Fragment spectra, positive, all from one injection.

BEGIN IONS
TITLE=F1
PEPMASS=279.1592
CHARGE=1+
247.170 39
195.136 40 C12H19O2+ (loss of C4H4O2)
167.104 65 C10H15O2+
165.130 37
151.021 36
150.024 122
149.023 999 C8H5O3+
137.133 61 C10H17+
122.034 40
121.027 171 C7H5O2+
END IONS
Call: Likely formula C16H22O4 ([M+H]+, ion C16H23O4+). Likely class: Benzene and substituted derivatives. Observed at 6.2 min.
Possible structures for C16H22O4 [M+H]+ (probability): Dibutyl phthalate, CCCCOC(=O)c1ccccc1C(=O)OCCCC (7%) | Diisobutyl phthalate, CC(C)COC(=O)c1ccccc1C(=O)OCC(C)C (6%) | Octyl hydrogen phthalate, CCCCCCCCOC(=O)c1ccccc1C(=O)O (4%) | Butyl isobutyl phthalate, CCCCOC(=O)c1ccccc1C(=O)OCC(C)C (3%) | not listed (80%)

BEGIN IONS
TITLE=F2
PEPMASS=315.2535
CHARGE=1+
313.281 61
214.154 82
213.148 253 C12H21O3+
149.060 299
147.068 104
130.058 143
129.055 999 C6H9O3+
111.044 374 C6H7O2+
105.033 68 C7H5O+
101.059 128 C5H9O2+
END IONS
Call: Likely formula C18H34O4 ([M+H]+, ion C18H35O4+). Likely class: Fatty Acyls. Observed at 7.5 min.
Possible structures for C18H34O4 [M+H]+ (probability): dihexyl hexanedioate, CCCCCCOC(=O)CCCCC(=O)OCCCCCC (41%) | not listed (59%)

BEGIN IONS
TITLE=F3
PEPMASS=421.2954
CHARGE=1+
419.312 472
256.234 214
255.232 999 C16H31O2+
177.166 50
150.061 112
149.060 835 C9H9O2+
133.098 52
109.101 64 C8H13+
106.038 52
105.033 339 C7H5O+
END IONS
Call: Composition C25H41O5+; not identified further. This ion alone may not settle the call. Observed at 8.3 min.

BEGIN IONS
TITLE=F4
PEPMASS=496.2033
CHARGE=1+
347.137 286
317.120 249 C14H21O8+
311.126 198
299.108 194 C14H19O7+
281.101 307
228.090 160
227.090 218 C11H15O5+
209.080 314 C11H13O4+
185.081 999 C9H13O4+
133.048 157 C5H9O4+
END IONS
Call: Composition C20H34NO13+; not identified further. Observed at 2.3 min.

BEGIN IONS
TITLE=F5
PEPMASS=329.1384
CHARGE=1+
310.307 109
305.683 109
294.891 113
164.084 101
163.076 615 C10H11O2+
156.106 105
151.121 113
149.059 999 C9H9O2+
119.051 251
105.034 340 C7H5O+
END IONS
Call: Composition C19H21O5+; not identified further. Observed at 5.7 min.

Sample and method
Source: Homo sapiens
Mass spectrometer: maXis
Preparation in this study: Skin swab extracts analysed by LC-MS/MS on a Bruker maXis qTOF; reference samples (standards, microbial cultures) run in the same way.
Material: skin swab
Data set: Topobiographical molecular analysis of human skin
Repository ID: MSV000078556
